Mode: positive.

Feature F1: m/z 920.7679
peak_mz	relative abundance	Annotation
599.503	999	C39H67O4+
337.273	507	C21H37O3+
95.085	405	C7H11+
623.502	370	C41H67O4+
203.179	298	C15H23+
133.101	291	C10H13+
121.101	270	C9H13+
119.085	267	C9H11+
263.237	253	C18H31O+
109.101	248	C8H13+
91.054	201	C7H7+
123.117	192	C9H15+
601.518	189	C39H69O4+
105.070	188	C8H9+
135.117	187	C10H15+
131.085	184	C10H11+
93.069	178	C7H9+
107.085	176	C8H11+
-> Level 3: TG 56:8 | C59H98O6 | [M+NH4]+. RT 26.7 min.

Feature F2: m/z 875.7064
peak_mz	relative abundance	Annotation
595.505	999	C38H68NaO3+
621.538	670
573.537	89
596.503	77
622.501	52
599.536	52	C38H72NaO3+
593.543	21
-> Tentative composition C55H96NaO6+. RT 26.8 min.

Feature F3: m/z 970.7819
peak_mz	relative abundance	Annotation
91.054	999	C7H7+
339.289	960	C21H39O3+
119.085	914	C9H11+
625.518	875	C41H69O4+
649.518	770	C43H69O4+
131.085	747	C10H11+
105.070	722	C8H9+
95.085	688	C7H11+
117.070	629	C9H9+
133.101	610	C10H13+
121.101	571	C9H13+
93.069	551	C7H9+
203.179	541	C15H23+
145.101	536	C11H13+
135.117	417	C10H15+
107.085	396	C8H11+
159.117	392	C12H15+
109.101	391	C8H13+
-> [M+NH4]+ of TG 60:11, C63H100O6 (rule-based lipid annotation). RT 26.8 min.

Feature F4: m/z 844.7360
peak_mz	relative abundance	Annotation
547.472	999	C35H63O4+
599.503	485	C39H67O4+
95.085	208	C7H11+
549.487	204	C35H65O4+
573.487	203	C37H65O4+
263.236	157	C18H31O+
571.471	153	C37H63O4+
545.456	144	C35H61O4+
109.101	136	C8H13+
121.101	130	C9H13+
575.503	126	C37H67O4+
123.117	119	C9H15+
135.117	110	C10H15+
211.205	81	C14H27O+
149.132	76	C11H17+
601.516	76
137.132	70	C10H17+
337.273	65	C21H37O3+
-> Lipid: TG 50:4 (C53H94O6, [M+NH4]+). Sum composition; the individual chains are not resolved. RT 26.8 min.

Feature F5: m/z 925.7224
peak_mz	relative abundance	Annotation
925.725	999	C59H98NaO6+ precursor
669.485	145	C43H66NaO4+
575.503	114
597.485	114
645.485	111
647.503	66
351.229	53	C22H32NaO2+
623.503	48
95.085	18	C7H11+
671.500	15
621.487	14	C41H65O4+
109.101	13	C8H13+
643.468	12	C41H64NaO4+
263.236	10	C18H31O+
123.117	9	C9H15+
627.527	8
93.069	8	C7H9+
91.054	8	C7H7+
-> Ion C59H98NaO6+, likely [M+Na]+ of C59H98O6; structure open. Class: Glycerolipids. Estimated probability 0.96. RT 26.9 min.

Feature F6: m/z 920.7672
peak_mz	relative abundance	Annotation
575.504	999	C37H67O4+
903.734	387
599.480	228
647.507	170
623.491	107	C40H65NO4+•
311.189	56
313.255	45
573.491	42
293.176	31
885.733	28
577.482	28
601.510	25
-> Tentative composition C59H102NO6+. RT 27.0 min.

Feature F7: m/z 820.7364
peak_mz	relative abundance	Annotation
521.456	999	C33H61O4+
549.487	589	C35H65O4+
575.503	434	C37H67O4+
547.472	324	C35H63O4+
603.534	191	C39H71O4+
95.085	158	C7H11+
577.519	142	C37H69O4+
265.252	141	C18H33O+
109.101	123	C8H13+
135.117	103	C10H15+
121.101	96	C9H13+
237.221	92	C16H29O+
97.101	71	C7H13+
123.117	67	C9H15+
523.472	63	C33H63O4+
149.132	59	C11H17+
111.117	58	C8H15+
211.206	51	C14H27O+
-> triacylglycerol; TG 48:2; C51H94O6; [M+NH4]+. RT 27.1 min.

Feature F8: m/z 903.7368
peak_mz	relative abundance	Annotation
903.740	999	C57H100NaO6+ precursor
623.500	208
601.518	168
621.485	126
599.503	88	C39H67O4+
263.237	17	C18H31O+
95.085	12	C7H11+
109.101	10	C8H13+
265.252	10	C18H33O+
624.506	10
303.229	9	C18H32NaO2+
121.101	9	C9H13+
123.116	7
622.493	7
149.132	6
135.117	6
245.226	5
602.521	5
-> Ion C57H100NaO6+, likely [M+Na]+ of C57H100O6; structure open. Class: Glycerolipids. Estimated probability 0.95. RT 27.3 min.

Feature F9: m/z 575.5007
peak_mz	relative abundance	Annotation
575.503	999	C37H67O4+ precursor
95.085	714	C7H11+
109.101	478	C8H13+
123.117	320	C9H15+
263.237	244	C18H31O+
121.101	187	C9H13+
135.117	163	C10H15+
137.132	163	C10H17+
97.101	160	C7H13+
239.237	129	C16H31O+
93.070	125	C7H9+
107.085	115	C8H11+
149.133	105	C11H17+
133.101	103	C10H13+
161.132	92	C12H17+
245.226	88	C18H29+
147.117	87	C11H15+
175.148	77	C13H19+
-> Ion C37H67O4+, likely [M+H-H2O]+ of C37H68O5; structure open. Class: Glycerolipids. Estimated probability 0.95. RT 27.3 min.

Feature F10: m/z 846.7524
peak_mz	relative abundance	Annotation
549.487	999	C35H65O4+
573.487	785	C37H65O4+
575.503	572	C37H67O4+
547.472	484	C35H63O4+
601.519	344	C39H69O4+
95.085	223	C7H11+
109.101	183	C8H13+
263.236	153	C18H31O+
121.101	134	C9H13+
551.503	129	C35H67O4+
135.117	115	C10H15+
123.117	111	C9H15+
97.101	97	C7H13+
265.253	95	C18H33O+
239.237	91	C16H31O+
237.221	91	C16H29O+
577.521	90	C37H69O4+
137.132	75	C10H17+
-> triacylglycerol; TG 50:3; C53H96O6; [M+NH4]+. RT 27.3 min.

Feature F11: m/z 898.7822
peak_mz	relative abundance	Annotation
601.518	999	C39H69O4+
599.503	627	C39H67O4+
95.085	186	C7H11+
263.236	146	C18H31O+
109.101	131	C8H13+
265.252	124	C18H33O+
603.534	115	C39H71O4+
135.117	111	C10H15+
121.101	110	C9H13+
123.117	86	C9H15+
149.132	59	C11H17+
107.085	57	C8H11+
93.069	54	C7H9+
163.148	50	C12H19+
161.132	48	C12H17+
247.242	46	C18H31+
97.101	46	C7H13+
137.132	45	C10H17+
-> Lipid: TG 54:5 (C57H100O6, [M+NH4]+). RT 27.3 min.

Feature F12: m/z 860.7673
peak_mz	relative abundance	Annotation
563.503	999	C36H67O4+
561.487	729	C36H65O4+
601.518	675	C39H69O4+
587.503	300	C38H67O4+
575.503	296	C37H67O4+
95.085	242	C7H11+
109.101	168	C8H13+
263.237	143	C18H31O+
123.117	118	C9H15+
265.252	117	C18H33O+
135.117	112	C10H15+
121.101	107	C9H13+
225.221	81	C15H29O+
97.101	71	C7H13+
149.132	69	C11H17+
137.132	66	C10H17+
589.519	66	C38H69O4+
93.070	52	C7H9+
-> [M+NH4]+ of TG 51:3, C54H98O6 (rule-based lipid annotation). Only the total of carbons and double bonds is known. RT 27.4 min.

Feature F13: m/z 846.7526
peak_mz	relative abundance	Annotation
573.487	999	C37H65O4+
551.503	809	C35H67O4+
549.487	320	C35H65O4+
313.274	318	C19H37O3+
575.503	266	C37H67O4+
95.085	259	C7H11+
547.472	223	C35H63O4+
577.519	214	C37H69O4+
109.101	200	C8H13+
239.237	179	C16H31O+
121.101	153	C9H13+
135.117	131	C10H15+
123.117	131	C9H15+
163.148	117	C12H19+
261.221	112	C18H29O+
243.211	112	C18H27+
93.069	108	C7H9+
107.085	95	C8H11+
-> Lipid: TG 50:3 (C53H96O6, [M+NH4]+). RT 27.5 min.

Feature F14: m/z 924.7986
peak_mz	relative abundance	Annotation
651.535	999	C43H71O4+
577.519	962	C37H69O4+
625.519	962	C41H69O4+
95.085	622	C7H11+
575.503	579	C37H67O4+
603.534	450	C39H71O4+
109.101	447	C8H13+
121.101	445	C9H13+
339.289	438	C21H39O3+
627.535	437	C41H71O4+
135.117	370	C10H15+
601.518	362	C39H69O4+
131.085	342	C10H11+
265.253	331	C18H33O+
119.085	323	C9H11+
133.101	321	C10H13+
91.054	305	C7H7+
93.070	301	C7H9+
-> Lipid: TG 56:6 (C59H102O6, [M+NH4]+). RT 27.5 min.

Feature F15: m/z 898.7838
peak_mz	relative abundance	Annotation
881.785	999	C57H103NO5+•
577.536	899	C41H69O+
575.534	312
599.507	304
625.518	277	C41H69O4+
603.543	215
601.536	207
863.752	96
597.513	55
287.194	42
313.352	30
551.537	30
339.290	28
269.202	26
-> The ion is C57H104NO6+. Class: Glycerolipids. Estimated probability 1.00. RT 27.5 min.

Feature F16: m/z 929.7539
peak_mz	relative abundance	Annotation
929.756	999	C59H102NaO6+ precursor
647.501	144
673.517	99	C43H70NaO4+
625.519	91	C41H69O4+
651.535	57	C43H71O4+
577.520	49	C37H69O4+
599.502	43
649.516	31
648.506	29
603.535	26	C39H71O4+
597.486	24
674.521	22
626.523	20
575.502	18
627.535	16	C41H71O4+
353.245	14	C22H34NaO2+
339.289	14	C21H39O3+
265.253	13	C18H33O+
-> Tentative composition C59H102NaO6+. RT 27.5 min.

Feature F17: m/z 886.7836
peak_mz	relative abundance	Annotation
589.519	999	C38H69O4+
599.504	444	C39H67O4+
587.504	263	C38H67O4+
95.085	209	C7H11+
601.518	192	C39H69O4+
263.237	159	C18H31O+
109.101	148	C8H13+
591.535	104	C38H71O4+
123.117	99	C9H15+
121.101	94	C9H13+
135.117	77	C10H15+
149.133	72	C11H17+
97.101	58	C7H13+
107.085	51	C8H11+
137.132	49	C10H17+
93.070	49	C7H9+
253.253	49	C17H33O+
265.253	49	C18H33O+
-> [M+NH4]+ of TG 53:4, C56H100O6 (rule-based lipid annotation). Only the total of carbons and double bonds is known. RT 27.6 min.

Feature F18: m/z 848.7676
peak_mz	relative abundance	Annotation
549.487	999	C35H65O4+
575.502	467	C37H67O4+
577.519	400	C37H69O4+
603.534	265	C39H71O4+
265.252	145	C18H33O+
95.085	114	C7H11+
135.117	86	C10H15+
109.101	84	C8H13+
237.221	75	C16H29O+
121.101	70	C9H13+
97.101	59	C7H13+
123.117	56	C9H15+
239.237	45	C16H31O+
111.117	44	C8H15+
247.242	43	C18H31+
149.132	43	C11H17+
137.132	34
339.289	31
-> [M+NH4]+ of TG 50:2, C53H98O6 (rule-based lipid annotation). RT 27.6 min.

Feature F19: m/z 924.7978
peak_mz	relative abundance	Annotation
603.535	999	C39H71O4+
203.179	416	C15H23+
341.305	277	C21H41O3+
95.085	273	C7H11+
119.085	236	C9H11+
133.101	233	C10H13+
91.054	221	C7H7+
625.520	221	C41H69O4+
339.289	204	C21H39O3+
337.274	192	C21H37O3+
121.101	190	C9H13+
269.226	182	C20H29+
105.070	179	C8H9+
109.101	179	C8H13+
627.536	166	C41H71O4+
131.085	157	C10H11+
623.503	153	C41H67O4+
93.070	141	C7H9+
-> [M+NH4]+ of TG 56:6, C59H102O6 (rule-based lipid annotation). RT 27.6 min.

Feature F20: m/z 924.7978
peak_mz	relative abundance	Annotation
603.540	999
907.806	708
623.521	184	C38H71O6+
625.534	176
627.518	155
577.529	77
287.215	74
651.553	58	C40H75O6+
889.811	57
605.625	43	C41H81O2+
601.542	39
341.289	34
269.206	34
339.290	21
-> The ion is C59H106NO6+. Class: Glycerolipids. Estimated probability 1.00. RT 27.6 min.

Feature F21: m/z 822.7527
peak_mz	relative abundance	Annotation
549.488	999	C35H65O4+
523.472	772	C33H63O4+
577.519	602	C37H69O4+
95.085	157	C7H11+
551.503	147	C35H67O4+
109.101	121	C8H13+
265.252	120	C18H33O+
239.237	101	C16H31O+
211.205	88	C14H27O+
123.116	71	C9H15+
97.101	59	C7H13+
137.132	54	C10H17+
135.117	45	C10H15+
111.116	42	C8H15+
121.101	35
247.241	31
149.132	29
313.273	28
-> Level 3: TG 48:1 | C51H96O6 | [M+NH4]+. RT 27.6 min.

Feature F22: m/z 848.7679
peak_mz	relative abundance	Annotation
575.503	999	C37H67O4+
551.503	572	C35H67O4+
95.085	131	C7H11+
549.488	127	C35H65O4+
239.237	110	C16H31O+
109.101	96	C8H13+
577.519	86	C37H69O4+
263.237	74	C18H31O+
123.117	69	C9H15+
313.274	51	C19H37O3+
137.132	41	C10H17+
97.101	37
603.532	28
121.101	27
135.117	24
245.227	21
-> triacylglycerol; TG 50:2; C53H98O6; [M+NH4]+. RT 27.8 min.

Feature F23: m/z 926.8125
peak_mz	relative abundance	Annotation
627.535	999	C41H71O4+
629.550	784	C41H73O4+
603.535	489	C39H71O4+
95.085	314	C7H11+
601.519	293	C39H69O4+
599.504	286	C39H67O4+
121.101	230	C9H13+
109.101	221	C8H13+
265.253	202	C18H33O+
135.117	201	C10H15+
123.117	136	C9H15+
263.237	133	C18H31O+
93.070	122	C7H9+
97.101	113	C7H13+
107.085	110	C8H11+
149.133	109	C11H17+
163.148	102	C12H19+
339.289	101	C21H39O3+
-> Level 3: TG 56:5 | C59H104O6 | [M+NH4]+. Only the total of carbons and double bonds is known. RT 27.8 min.

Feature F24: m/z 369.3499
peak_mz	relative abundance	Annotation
369.352	999	C27H45+ precursor
161.133	200	C12H17+
147.117	192	C11H15+
135.117	153	C10H15+
109.101	96	C8H13+
175.148	91	C13H19+
149.133	89	C11H17+
215.180	79	C16H23+
243.211	76	C18H27+
95.085	75	C7H11+
259.242	69	C19H31+
257.227	61	C19H29+
189.164	60	C14H21+
233.227	55	C17H29+
203.180	54	C15H23+
123.117	53	C9H15+
287.274	51	C21H35+
163.148	46	C12H19+
-> The ion is C27H45+. Class: Steroids and steroid derivatives. Estimated probability 1.00. RT 27.8 min.

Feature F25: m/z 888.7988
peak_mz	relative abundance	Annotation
589.519	999	C38H69O4+
591.535	501	C38H71O4+
601.519	421	C39H69O4+
603.534	340	C39H71O4+
95.085	178	C7H11+
265.253	170	C18H33O+
109.101	118	C8H13+
121.101	111	C9H13+
135.117	101	C10H15+
97.101	78	C7H13+
123.117	76	C9H15+
615.534	69	C40H71O4+
263.237	66	C18H31O+
575.503	65	C37H67O4+
247.242	61	C18H31+
149.132	60	C11H17+
251.237	54	C17H31O+
339.289	51	C21H39O3+
-> [M+NH4]+ of TG 53:3, C56H102O6 (rule-based lipid annotation). Sum composition; the individual chains are not resolved. RT 27.9 min.

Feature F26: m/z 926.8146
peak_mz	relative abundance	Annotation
577.519	999	C37H69O4+
627.535	872	C41H71O4+
603.535	702	C39H71O4+
653.551	637	C43H73O4+
95.085	396	C7H11+
339.289	373	C21H39O3+
109.101	315	C8H13+
121.101	312	C9H13+
265.253	291	C18H33O+
135.117	285	C10H15+
629.551	231	C41H73O4+
315.268	221	C22H35O+
93.070	177	C7H9+
133.101	171	C10H13+
625.518	162	C41H69O4+
123.117	161	C9H15+
149.132	160	C11H17+
107.085	154	C8H11+
-> Lipid: TG 56:5 (C59H104O6, [M+NH4]+). RT 27.9 min.

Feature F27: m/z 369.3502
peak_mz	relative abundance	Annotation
369.351	999	C27H45+ precursor
161.132	149	C12H17+
147.117	135	C11H15+
135.117	101	C10H15+
175.148	64	C13H19+
243.211	63	C18H27+
109.101	59	C8H13+
149.132	58	C11H17+
259.242	56	C19H31+
257.226	51	C19H29+
215.179	48	C16H23+
189.164	45	C14H21+
95.085	44	C7H11+
233.226	44	C17H29+
287.273	42	C21H35+
203.179	41	C15H23+
123.117	37	C9H15+
229.195	35	C17H25+
-> The ion is C27H45+. Class: Steroids and steroid derivatives. Estimated probability 1.00. RT 28.0 min.

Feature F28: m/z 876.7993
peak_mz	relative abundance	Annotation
577.519	999	C37H69O4+
603.534	527	C39H71O4+
265.252	166	C18H33O+
95.085	102	C7H11+
109.101	75	C8H13+
247.242	57	C18H31+
121.101	52	C9H13+
135.117	52	C10H15+
239.237	51	C16H31O+
97.101	47	C7H13+
123.117	43	C9H15+
149.132	36
111.117	26
339.288	22
137.132	20
-> triacylglycerol; TG 52:2; C55H102O6; [M+NH4]+. RT 28.0 min.

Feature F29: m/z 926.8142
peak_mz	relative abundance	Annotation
605.550	999	C39H73O4+
203.179	363	C15H23+
339.289	336	C21H39O3+
341.305	328	C21H41O3+
625.519	229	C41H69O4+
627.535	228	C41H71O4+
119.086	203	C9H11+
95.085	199	C7H11+
91.054	194	C7H7+
133.101	192	C10H13+
269.226	184	C20H29+
105.070	165	C8H9+
121.101	150	C9H13+
109.101	133	C8H13+
131.085	129	C10H11+
287.237	110	C20H31O+
265.253	109	C18H33O+
147.117	108	C11H15+
-> Level 3: TG 56:5 | C59H104O6 | [M+NH4]+. RT 28.1 min.

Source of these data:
Organism: Homo sapiens
Acquired on: LTQ Velos ETD
Sample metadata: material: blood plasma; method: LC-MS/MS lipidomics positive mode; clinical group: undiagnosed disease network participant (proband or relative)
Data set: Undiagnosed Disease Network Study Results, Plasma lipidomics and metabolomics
